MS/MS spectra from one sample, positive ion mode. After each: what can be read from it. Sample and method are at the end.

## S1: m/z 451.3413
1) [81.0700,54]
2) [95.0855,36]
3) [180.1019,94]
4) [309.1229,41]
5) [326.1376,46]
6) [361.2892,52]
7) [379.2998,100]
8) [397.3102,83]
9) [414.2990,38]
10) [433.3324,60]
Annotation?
Composition C27H47O5+; not identified further. Estimated probability 0.97. It comes off at 188 s.
Peaks:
- m/z 81.0700 C6H9+
- m/z 95.0855 C7H11+
- m/z 361.2892 C27H37+ (H10O5 lost)
- m/z 379.2998 C27H39O+ (H8O4 lost)
- m/z 397.3102 C27H41O2+ (3 H2O lost)
- m/z 433.3324 C27H45O4+ (H2O lost)
Candidates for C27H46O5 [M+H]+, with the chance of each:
- 4% Certonardosterol Q3, CC(C)C(O)CCC(C)C1CC(=O)C2C1(C)CCC1C3(C)CCC(O)CC3C(O)CC12O
- 4% trihydroxycholestanoic acid, CC(CCCC(C)C1CCC2C3C(O)CC4CC(O)CCC4(C)C3CC(O)C12C)C(=O)O
- 4% 28-Norcastasterone, CC(C)CC(O)C(O)C(C)C1CCC2C3CC(=O)C4CC(O)C(O)CC4(C)C3CCC12C
- 88% something else

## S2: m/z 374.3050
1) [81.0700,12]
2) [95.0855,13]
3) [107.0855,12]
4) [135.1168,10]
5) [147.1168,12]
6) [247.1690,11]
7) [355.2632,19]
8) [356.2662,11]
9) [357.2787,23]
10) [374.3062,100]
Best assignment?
Composition C24H40NO2+; not identified further. Estimated probability 1.00. It comes off at 189 s.
Peaks:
- m/z 81.0700 C6H9+
- m/z 95.0855 C7H11+
- m/z 107.0855 C8H11+
- m/z 135.1168 C10H15+
- m/z 147.1168 C11H15+
- m/z 247.1690 C16H23O2+
- m/z 357.2787 C24H37O2+ (NH3 lost)
- m/z 374.3062 C24H40NO2+ precursor

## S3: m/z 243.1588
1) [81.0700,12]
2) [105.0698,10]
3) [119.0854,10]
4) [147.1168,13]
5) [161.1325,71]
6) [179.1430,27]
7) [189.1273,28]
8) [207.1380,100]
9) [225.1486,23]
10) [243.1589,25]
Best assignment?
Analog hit: Dodecanedioic acid | O=C(O)CCCCCCCCCCC(=O)O | [M+H]+ | delta +12.0000 | +C. So [M+H]+ of C13H22O4. The formula is firmer than the structure. It comes off at 189 s.
Peaks:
- m/z 81.0700 C6H9+
- m/z 105.0698 C8H9+
- m/z 119.0854 C9H11+
- m/z 147.1168 C11H15+ (C2H8O4 lost)
- m/z 161.1325 C12H17+ (CH6O4 lost)
- m/z 179.1430 C12H19O+ (CH2O2 + H2O lost)
- m/z 189.1273 C13H17O+ (3 H2O lost)
- m/z 207.1380 C13H19O2+ (2 H2O lost)
- m/z 225.1486 C13H21O3+ (H2O lost)
- m/z 243.1589 C13H23O4+ precursor

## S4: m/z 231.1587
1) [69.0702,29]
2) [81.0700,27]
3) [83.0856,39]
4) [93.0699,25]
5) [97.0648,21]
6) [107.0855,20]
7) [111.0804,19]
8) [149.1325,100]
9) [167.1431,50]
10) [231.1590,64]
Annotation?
C12H23O4+; most likely C12H22O4 as [M+H]+. No structure assigned. Estimated probability 0.98. It comes off at 190 s.
Peaks:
- m/z 69.0702 C5H9+
- m/z 81.0700 C6H9+
- m/z 83.0856 C6H11+
- m/z 93.0699 C7H9+
- m/z 97.0648 C6H9O+
- m/z 107.0855 C8H11+
- m/z 111.0804 C7H11O+
- m/z 149.1325 C11H17+ (CH6O4 lost)
- m/z 167.1431 C11H19O+ (CH2O2 + H2O lost)
- m/z 231.1590 C12H23O4+ precursor
Candidates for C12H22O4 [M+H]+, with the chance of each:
- 40% Dodecanedioic acid, O=C(O)CCCCCCCCCCC(=O)O
- 60% something else

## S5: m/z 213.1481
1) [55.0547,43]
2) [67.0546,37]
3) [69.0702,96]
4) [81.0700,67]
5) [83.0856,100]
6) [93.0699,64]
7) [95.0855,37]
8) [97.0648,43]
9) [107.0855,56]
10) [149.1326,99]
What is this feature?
[M+H-H2O]+, C12H22O4, O=C(O)CCCCCCCCCCC(=O)O, Dodecanedioic acid [level 2] Shorthand FA 12:1;O2. Chain, branch and double-bond positions are not determined. It comes off at 191 s.
Peaks:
- m/z 55.0547 C4H7+
- m/z 67.0546 C5H7+
- m/z 69.0702 C5H9+
- m/z 81.0700 C6H9+
- m/z 83.0856 C6H11+
- m/z 93.0699 C7H9+
- m/z 95.0855 C7H11+
- m/z 97.0648 C6H9O+
- m/z 107.0855 C8H11+
- m/z 149.1326 C11H17+ (CH2O2 + H2O lost)

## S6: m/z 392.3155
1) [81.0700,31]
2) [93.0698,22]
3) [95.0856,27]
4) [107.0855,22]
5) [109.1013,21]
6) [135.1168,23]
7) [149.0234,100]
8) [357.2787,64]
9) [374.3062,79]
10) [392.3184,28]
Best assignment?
Composition C24H42NO3+; not identified further. Estimated probability 1.00. It comes off at 192 s.
Peaks:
- m/z 81.0700 C6H9+
- m/z 93.0698 C7H9+
- m/z 95.0856 C7H11+
- m/z 107.0855 C8H11+
- m/z 109.1013 C8H13+
- m/z 135.1168 C10H15+
- m/z 149.0234 C8H5O3+
- m/z 357.2787 C24H37O2+ (H2O + NH3 lost)
- m/z 374.3062 C24H40NO2+ (H2O lost)
- m/z 392.3184 C24H42NO3+ precursor

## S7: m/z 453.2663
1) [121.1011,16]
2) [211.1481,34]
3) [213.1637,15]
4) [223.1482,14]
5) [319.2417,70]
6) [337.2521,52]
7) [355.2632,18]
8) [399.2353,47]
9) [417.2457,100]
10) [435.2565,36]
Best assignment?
Tentative composition C25H41O5S+. Another ion of the same compound would help confirm this. Estimated probability 0.68. It comes off at 194 s.
Peaks:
- m/z 121.1011 C9H13+
- m/z 211.1481 C16H19+
- m/z 213.1637 C16H21+
- m/z 223.1482 C17H19+
- m/z 319.2417 C24H31+
- m/z 337.2521 C24H33O+
- m/z 355.2632 C24H35O2+ (CH6O3S lost)
- m/z 399.2353 C25H35O2S+ (3 H2O lost)
- m/z 417.2457 C25H37O3S+ (2 H2O lost)
- m/z 435.2565 C25H39O4S+ (H2O lost)

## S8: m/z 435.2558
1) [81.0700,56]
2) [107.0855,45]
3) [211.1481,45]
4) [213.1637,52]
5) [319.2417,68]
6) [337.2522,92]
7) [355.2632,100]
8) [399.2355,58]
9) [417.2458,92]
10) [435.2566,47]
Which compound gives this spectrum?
Tentative composition C25H39O4S+. Estimated probability 0.70. Possibly an in-source product of S7. It comes off at 194 s.
Peaks:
- m/z 81.0700 C6H9+
- m/z 107.0855 C8H11+
- m/z 211.1481 C16H19+
- m/z 213.1637 C16H21+
- m/z 319.2417 C24H31+
- m/z 337.2522 C24H33O+ (CH6O3S lost)
- m/z 355.2632 C24H35O2+ (CH4O2S lost)
- m/z 399.2355 C25H35O2S+ (2 H2O lost)
- m/z 417.2458 C25H37O3S+ (H2O lost)
- m/z 435.2566 C25H39O4S+ precursor

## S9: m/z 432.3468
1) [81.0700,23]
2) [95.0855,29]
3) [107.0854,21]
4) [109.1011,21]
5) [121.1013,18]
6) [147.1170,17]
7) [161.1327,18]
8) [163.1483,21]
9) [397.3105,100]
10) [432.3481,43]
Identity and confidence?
Composition C27H46NO3+; not identified further. Estimated probability 1.00. It comes off at 195 s.
Peaks:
- m/z 81.0700 C6H9+
- m/z 95.0855 C7H11+
- m/z 107.0854 C8H11+
- m/z 109.1011 C8H13+
- m/z 121.1013 C9H13+
- m/z 147.1170 C11H15+
- m/z 161.1327 C12H17+
- m/z 163.1483 C12H19+
- m/z 397.3105 C27H41O2+ (H2O + NH3 lost)
- m/z 432.3481 C27H46NO3+ precursor

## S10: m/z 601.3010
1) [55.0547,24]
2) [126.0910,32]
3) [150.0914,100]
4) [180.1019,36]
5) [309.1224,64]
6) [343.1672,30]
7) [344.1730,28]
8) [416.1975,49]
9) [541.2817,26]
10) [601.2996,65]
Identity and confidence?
C34H41N4O6+; most likely C34H40N4O6 as [M+H]+. No structure assigned. Estimated probability 0.92. It comes off at 198 s.
Peaks:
- m/z 55.0547 C4H7+
- m/z 126.0910 C7H12NO+
- m/z 150.0914 C9H12NO+
- m/z 180.1019 C10H14NO2+
- m/z 309.1224 C18H17N2O3+
- m/z 343.1672 C22H21N3O+•
- m/z 344.1730 C19H24N2O4+•
- m/z 416.1975 C25H26N3O3+
- m/z 541.2817 C32H37N4O4+ (C2H4O2 lost)
- m/z 601.2996 C34H41N4O6+ precursor

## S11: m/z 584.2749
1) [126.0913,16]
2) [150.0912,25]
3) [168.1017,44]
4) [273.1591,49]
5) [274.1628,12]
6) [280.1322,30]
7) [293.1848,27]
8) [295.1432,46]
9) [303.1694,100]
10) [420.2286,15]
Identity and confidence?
Composition C34H38N3O6+; not identified further. Another ion of the same compound would help confirm this. Estimated probability 0.95. It comes off at 199 s.
Peaks:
- m/z 126.0913 C7H12NO+
- m/z 150.0912 C9H12NO+
- m/z 168.1017 C9H14NO2+
- m/z 273.1591 C16H21N2O2+
- m/z 280.1322 C18H18NO2+
- m/z 293.1848 C16H25N2O3+
- m/z 295.1432 C18H19N2O2+
- m/z 303.1694 C17H23N2O3+
- m/z 420.2286 C25H30N3O3+

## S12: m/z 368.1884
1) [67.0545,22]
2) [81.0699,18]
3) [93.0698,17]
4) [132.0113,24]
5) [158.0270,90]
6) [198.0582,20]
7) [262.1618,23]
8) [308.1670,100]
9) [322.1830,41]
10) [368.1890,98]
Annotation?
C19H30NO4S+; most likely C19H29NO4S as [M+H]+. No structure assigned. Estimated probability 0.71. It comes off at 200 s.
Peaks:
- m/z 67.0545 C5H7+
- m/z 81.0699 C6H9+
- m/z 93.0698 C7H9+
- m/z 132.0113 C4H6NO2S+
- m/z 158.0270 C6H8NO2S+
- m/z 198.0582 C9H12NO2S+
- m/z 262.1618 C16H24NS+
- m/z 308.1670 C17H26NO2S+ (C2H4O2 lost)
- m/z 322.1830 C18H28NO2S+ (CH2O2 lost)
- m/z 368.1890 C19H30NO4S+ precursor

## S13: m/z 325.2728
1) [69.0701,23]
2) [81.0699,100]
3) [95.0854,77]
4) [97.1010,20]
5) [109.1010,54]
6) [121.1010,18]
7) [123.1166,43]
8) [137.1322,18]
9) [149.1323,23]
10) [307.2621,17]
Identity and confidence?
Level 3: related to FA 20:2, with +O (+15.9949 Da). Ion C20H37O3+, neutral C20H36O3. Probably an extra oxygen (hydroxylated or oxidized form); the site is not known. The formula is firmer than the structure. It comes off at 201 s.
Peaks:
- m/z 81.0699 C6H9+
- m/z 95.0854 C7H11+
- m/z 97.1010 C7H13+
- m/z 109.1010 C8H13+
- m/z 121.1010 C9H13+
- m/z 123.1166 C9H15+
- m/z 137.1322 C10H17+
- m/z 149.1323 C11H17+
- m/z 307.2621 C20H35O2+ (H2O lost)

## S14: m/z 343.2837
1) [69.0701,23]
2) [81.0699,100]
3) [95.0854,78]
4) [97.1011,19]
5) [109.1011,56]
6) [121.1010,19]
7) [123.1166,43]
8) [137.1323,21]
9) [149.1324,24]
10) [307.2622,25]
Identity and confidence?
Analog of FA 20:2; mass difference +34.0055, +H2O2. Formula C20H38O4, [M+H]+. Probably two hydroxyls across a double bond; the site is not known. The scaffold is a hypothesis. It comes off at 202 s.
Peaks:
- m/z 81.0699 C6H9+
- m/z 95.0854 C7H11+
- m/z 97.1011 C7H13+
- m/z 109.1011 C8H13+
- m/z 121.1010 C9H13+
- m/z 123.1166 C9H15+
- m/z 137.1323 C10H17+
- m/z 149.1324 C11H17+
- m/z 307.2622 C20H35O2+ (2 H2O lost)

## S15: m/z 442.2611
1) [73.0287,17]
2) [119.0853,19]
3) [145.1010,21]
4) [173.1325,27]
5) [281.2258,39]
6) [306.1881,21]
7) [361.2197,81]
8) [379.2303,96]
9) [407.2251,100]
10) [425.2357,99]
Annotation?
Tentative composition C23H40NO5S+. Estimated probability 0.59. It comes off at 205 s.
Peaks:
- m/z 73.0287 C3H5O2+
- m/z 119.0853 C9H11+
- m/z 145.1010 C11H13+
- m/z 173.1325 C13H17+
- m/z 281.2258 C21H29+
- m/z 306.1881 C18H28NOS+
- m/z 361.2197 C22H33O2S+ (CH7NO3 lost)
- m/z 379.2303 C22H35O3S+ (CH5NO2 lost)
- m/z 407.2251 C23H35O4S+ (H2O + NH3 lost)
- m/z 425.2357 C23H37O5S+ (NH3 lost)

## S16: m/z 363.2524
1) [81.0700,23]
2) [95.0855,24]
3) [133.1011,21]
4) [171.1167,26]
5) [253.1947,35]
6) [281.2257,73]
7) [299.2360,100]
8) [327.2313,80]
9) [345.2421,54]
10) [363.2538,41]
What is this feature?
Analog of Hecogenin (CC1CCC2(OC1)OC1CC3C4CCC5CC(O)CCC5(C)C4CC(=O)C3(C)C1C2C); mass difference -68.0626, -C5H8. Likely C22H34O4, observed as [M+H]+. The formula is firmer than the structure. It comes off at 207 s.
Peaks:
- m/z 81.0700 C6H9+
- m/z 95.0855 C7H11+
- m/z 133.1011 C10H13+
- m/z 171.1167 C13H15+
- m/z 281.2257 C21H29+ (CH6O4 lost)
- m/z 299.2360 C21H31O+ (CH2O2 + H2O lost)
- m/z 327.2313 C22H31O2+ (2 H2O lost)
- m/z 345.2421 C22H33O3+ (H2O lost)
- m/z 363.2538 C22H35O4+ precursor

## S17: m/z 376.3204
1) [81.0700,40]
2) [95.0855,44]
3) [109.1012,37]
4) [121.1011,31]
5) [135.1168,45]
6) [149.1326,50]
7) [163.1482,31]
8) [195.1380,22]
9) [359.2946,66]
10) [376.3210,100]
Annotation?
Composition C24H42NO2+; not identified further. Estimated probability 1.00. It comes off at 208 s.
Peaks:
- m/z 81.0700 C6H9+
- m/z 95.0855 C7H11+
- m/z 109.1012 C8H13+
- m/z 121.1011 C9H13+
- m/z 135.1168 C10H15+
- m/z 149.1326 C11H17+
- m/z 163.1482 C12H19+
- m/z 195.1380 C12H19O2+
- m/z 359.2946 C24H39O2+ (NH3 lost)
- m/z 376.3210 C24H42NO2+ precursor

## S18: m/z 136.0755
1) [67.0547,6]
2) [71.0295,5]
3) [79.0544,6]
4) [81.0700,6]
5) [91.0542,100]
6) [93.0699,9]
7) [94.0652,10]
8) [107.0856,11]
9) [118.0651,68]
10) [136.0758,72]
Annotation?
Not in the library, but it fragments like Phenylacetic acid (O=C(O)Cc1ccccc1) offset by -0.9840 = +HN -O. That gives C8H9NO ([M+H]+). Most simply O replaced by NH (such as acid to amide), position undetermined. Treat the relationship as a lead only. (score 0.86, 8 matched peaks). It comes off at 212 s.
Peaks:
- m/z 67.0547 C5H7+ (C3H3NO lost)
- m/z 81.0700 C6H9+ (C2HNO lost)
- m/z 91.0542 C7H7+ (CH3NO lost)
- m/z 93.0699 C7H9+ (HNCO lost)
- m/z 94.0652 C6H8N+ (C2H2O lost)
- m/z 118.0651 C8H8N+ (H2O lost)
- m/z 136.0758 C8H10NO+ precursor

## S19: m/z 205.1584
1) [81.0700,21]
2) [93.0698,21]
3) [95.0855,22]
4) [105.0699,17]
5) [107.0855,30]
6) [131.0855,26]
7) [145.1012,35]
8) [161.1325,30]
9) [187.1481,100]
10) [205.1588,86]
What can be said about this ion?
Composition C14H21O+; not identified further. Estimated probability 1.00. It comes off at 213 s.
Peaks:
- m/z 81.0700 C6H9+
- m/z 93.0698 C7H9+
- m/z 95.0855 C7H11+
- m/z 105.0699 C8H9+
- m/z 107.0855 C8H11+ (C6H10O lost)
- m/z 131.0855 C10H11+ (C4H10O lost)
- m/z 145.1012 C11H13+ (C3H8O lost)
- m/z 161.1325 C12H17+ (C2H4O lost)
- m/z 187.1481 C14H19+ (H2O lost)
- m/z 205.1588 C14H21O+ precursor

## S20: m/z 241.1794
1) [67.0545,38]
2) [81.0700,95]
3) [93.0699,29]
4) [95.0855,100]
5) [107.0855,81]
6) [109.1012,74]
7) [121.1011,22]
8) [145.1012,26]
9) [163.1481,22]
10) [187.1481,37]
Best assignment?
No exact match. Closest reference: FA 18:2;O ([M+H]+ 297.2424), shifted by -56.0626 (-C4H8). Formula C14H24O3, [M+H]+. Probably C4H8 fewer (shorter chain); the site is not known. The scaffold is a hypothesis. It comes off at 214 s.
Peaks:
- m/z 67.0545 C5H7+
- m/z 81.0700 C6H9+
- m/z 93.0699 C7H9+
- m/z 95.0855 C7H11+
- m/z 107.0855 C8H11+
- m/z 109.1012 C8H13+
- m/z 121.1011 C9H13+
- m/z 145.1012 C11H13+ (C3H12O3 lost)
- m/z 163.1481 C12H19+ (C2H6O3 lost)
- m/z 187.1481 C14H19+ (3 H2O lost)

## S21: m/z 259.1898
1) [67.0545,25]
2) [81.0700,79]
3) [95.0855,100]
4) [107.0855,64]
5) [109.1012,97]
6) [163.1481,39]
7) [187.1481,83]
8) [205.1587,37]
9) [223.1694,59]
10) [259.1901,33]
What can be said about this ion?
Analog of 8-hydroxy-8-(3-octyloxiran-2-yl)octanoic acid (CCCCCCCCC1OC1C(O)CCCCCCC(=O)O); mass difference -56.0626, -C4H8. So [M+H]+ of C14H26O4. The scaffold is a hypothesis. It comes off at 214 s.
Peaks:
- m/z 67.0545 C5H7+
- m/z 81.0700 C6H9+
- m/z 95.0855 C7H11+
- m/z 107.0855 C8H11+
- m/z 109.1012 C8H13+
- m/z 187.1481 C14H19+ (H8O4 lost)
- m/z 205.1587 C14H21O+ (3 H2O lost)
- m/z 223.1694 C14H23O2+ (2 H2O lost)
- m/z 259.1901 C14H27O4+ precursor

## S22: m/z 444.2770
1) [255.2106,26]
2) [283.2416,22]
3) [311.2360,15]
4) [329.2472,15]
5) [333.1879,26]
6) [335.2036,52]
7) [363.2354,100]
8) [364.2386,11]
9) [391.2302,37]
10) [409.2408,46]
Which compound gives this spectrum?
C23H42NO5S+; most likely C23H38O5S as [M+NH4]+. No structure assigned. Estimated probability 0.98. It comes off at 218 s.
Peaks:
- m/z 283.2416 C21H31+
- m/z 311.2360 C22H31O+
- m/z 329.2472 C22H33O2+
- m/z 333.1879 C20H29O2S+
- m/z 335.2036 C20H31O2S+
- m/z 363.2354 C22H35O2S+ (CH7NO3 lost)
- m/z 391.2302 C23H35O3S+ (2 H2O + NH3 lost)
- m/z 409.2408 C23H37O4S+ (H2O + NH3 lost)

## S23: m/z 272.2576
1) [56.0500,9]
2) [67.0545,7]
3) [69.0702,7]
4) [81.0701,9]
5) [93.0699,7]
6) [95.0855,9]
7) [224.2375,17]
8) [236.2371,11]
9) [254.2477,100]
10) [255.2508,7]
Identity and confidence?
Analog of SPB 17:1;O2; mass difference -14.0157, -CH2. Ion C16H34NO2+, neutral C16H33NO2. Probably one CH2 fewer (demethylated form or lower homolog); the site is not known. Treat the relationship as a lead only. It comes off at 218 s.
Peaks:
- m/z 56.0500 C3H6N+
- m/z 67.0545 C5H7+
- m/z 69.0702 C5H9+
- m/z 81.0701 C6H9+
- m/z 93.0699 C7H9+
- m/z 95.0855 C7H11+
- m/z 224.2375 C15H30N+ (CH4O2 lost)
- m/z 236.2371 C16H30N+ (2 H2O lost)
- m/z 254.2477 C16H32NO+ (H2O lost)

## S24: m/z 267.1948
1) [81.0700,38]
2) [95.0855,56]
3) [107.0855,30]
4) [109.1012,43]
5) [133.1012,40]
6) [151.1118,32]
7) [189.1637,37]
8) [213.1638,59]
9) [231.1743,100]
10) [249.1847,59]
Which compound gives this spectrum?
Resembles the [M+H]+ spectrum of 1-methyl-4-(6-methylhept-5-en-2-yl)-2,3-dioxabicyclo[2.2.2]oct-5-ene (CC(C)=CCCC(C)C12C=CC(C)(CC1)OO2, m/z 237.1849); the precursor differs by +CH2O. Formula C16H26O3, [M+H]+. The formula is firmer than the structure. It comes off at 219 s.
Peaks:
- m/z 81.0700 C6H9+
- m/z 95.0855 C7H11+
- m/z 107.0855 C8H11+
- m/z 109.1012 C8H13+
- m/z 133.1012 C10H13+
- m/z 151.1118 C10H15O+
- m/z 231.1743 C16H23O+ (2 H2O lost)
- m/z 249.1847 C16H25O2+ (H2O lost)

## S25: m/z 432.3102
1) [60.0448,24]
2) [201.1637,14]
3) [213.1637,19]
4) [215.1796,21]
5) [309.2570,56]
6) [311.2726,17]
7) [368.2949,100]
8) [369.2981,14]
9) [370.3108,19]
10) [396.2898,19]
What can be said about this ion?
Composition C26H42NO4+; not identified further. Estimated probability 0.99. It comes off at 220 s.
Peaks:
- m/z 60.0448 C2H6NO+
- m/z 201.1637 C15H21+
- m/z 213.1637 C16H21+
- m/z 215.1796 C16H23+
- m/z 309.2570 C23H33+
- m/z 311.2726 C23H35+
- m/z 368.2949 C25H38NO+ (CH2O2 + H2O lost)
- m/z 370.3108 C25H40NO+ (CH2O3 lost)
- m/z 396.2898 C26H38NO2+ (2 H2O lost)

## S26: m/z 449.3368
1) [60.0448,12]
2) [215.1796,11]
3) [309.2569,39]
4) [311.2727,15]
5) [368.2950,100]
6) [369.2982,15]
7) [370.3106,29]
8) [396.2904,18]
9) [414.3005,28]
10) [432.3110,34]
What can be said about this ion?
Composition C26H45N2O4+; not identified further. Estimated probability 0.94. It comes off at 220 s.
Peaks:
- m/z 60.0448 C2H6NO+
- m/z 215.1796 C16H23+
- m/z 309.2569 C23H33+
- m/z 311.2727 C23H35+
- m/z 368.2950 C25H38NO+ (CH7NO3 lost)
- m/z 370.3106 C25H40NO+ (CH5NO3 lost)
- m/z 396.2904 C26H38NO2+ (2 H2O + NH3 lost)
- m/z 414.3005 C26H40NO3+ (H2O + NH3 lost)
- m/z 432.3110 C26H42NO4+ (NH3 lost)

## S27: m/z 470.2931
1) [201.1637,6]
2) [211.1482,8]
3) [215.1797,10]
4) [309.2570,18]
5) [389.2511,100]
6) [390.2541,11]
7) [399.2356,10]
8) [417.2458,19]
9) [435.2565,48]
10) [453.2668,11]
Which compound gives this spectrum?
Tentative composition C25H44NO5S+. Estimated probability 0.73. It comes off at 223 s.
Peaks:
- m/z 201.1637 C15H21+
- m/z 211.1482 C16H19+
- m/z 215.1797 C16H23+
- m/z 309.2570 C23H33+
- m/z 389.2511 C24H37O2S+ (CH7NO3 lost)
- m/z 399.2356 C25H35O2S+ (H9NO3 lost)
- m/z 417.2458 C25H37O3S+ (2 H2O + NH3 lost)
- m/z 435.2565 C25H39O4S+ (H2O + NH3 lost)
- m/z 453.2668 C25H41O5S+ (NH3 lost)

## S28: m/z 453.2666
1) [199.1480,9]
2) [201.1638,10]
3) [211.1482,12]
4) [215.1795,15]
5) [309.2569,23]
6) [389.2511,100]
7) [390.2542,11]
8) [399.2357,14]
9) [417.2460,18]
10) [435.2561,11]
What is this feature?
Tentative composition C25H41O5S+. Estimated probability 0.51. It comes off at 224 s.
Peaks:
- m/z 199.1480 C15H19+
- m/z 201.1638 C15H21+
- m/z 211.1482 C16H19+
- m/z 215.1795 C16H23+
- m/z 309.2569 C23H33+
- m/z 389.2511 C24H37O2S+ (CH2O2 + H2O lost)
- m/z 399.2357 C25H35O2S+ (3 H2O lost)
- m/z 417.2460 C25H37O3S+ (2 H2O lost)
- m/z 435.2561 C25H39O4S+ (H2O lost)

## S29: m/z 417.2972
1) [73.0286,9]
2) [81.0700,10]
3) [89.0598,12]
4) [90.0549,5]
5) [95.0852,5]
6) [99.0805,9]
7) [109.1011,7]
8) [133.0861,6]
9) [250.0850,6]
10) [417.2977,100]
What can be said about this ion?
Composition C24H42NaO4+; not identified further. Another ion of the same compound would help confirm this. Estimated probability 0.92. It comes off at 225 s.
Peaks:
- m/z 73.0286 C3H5O2+
- m/z 81.0700 C6H9+
- m/z 95.0852 C7H11+
- m/z 99.0805 C6H11O+
- m/z 109.1011 C8H13+
- m/z 417.2977 C24H42NaO4+ precursor

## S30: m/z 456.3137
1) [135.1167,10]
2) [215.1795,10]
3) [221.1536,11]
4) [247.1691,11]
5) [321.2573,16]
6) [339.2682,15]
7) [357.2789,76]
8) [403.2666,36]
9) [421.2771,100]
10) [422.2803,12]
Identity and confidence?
C25H46NO4S+; most likely C25H42O4S as [M+NH4]+. No structure assigned. Estimated probability 0.78. It comes off at 226 s.
Peaks:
- m/z 135.1167 C10H15+
- m/z 215.1795 C16H23+
- m/z 221.1536 C14H21O2+
- m/z 247.1691 C16H23O2+
- m/z 321.2573 C24H33+
- m/z 339.2682 C24H35O+
- m/z 357.2789 C24H37O2+ (CH9NO2S lost)
- m/z 403.2666 C25H39O2S+ (2 H2O + NH3 lost)
- m/z 421.2771 C25H41O3S+ (H2O + NH3 lost)

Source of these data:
Source given for the study: environmental samples
Instrument: Q Exactive
Preparation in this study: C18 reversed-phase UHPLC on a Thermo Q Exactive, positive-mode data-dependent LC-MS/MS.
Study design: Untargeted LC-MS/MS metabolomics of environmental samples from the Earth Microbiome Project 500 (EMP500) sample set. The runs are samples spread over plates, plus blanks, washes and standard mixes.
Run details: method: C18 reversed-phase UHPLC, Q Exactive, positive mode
Title: EMP 500 Metabolomics
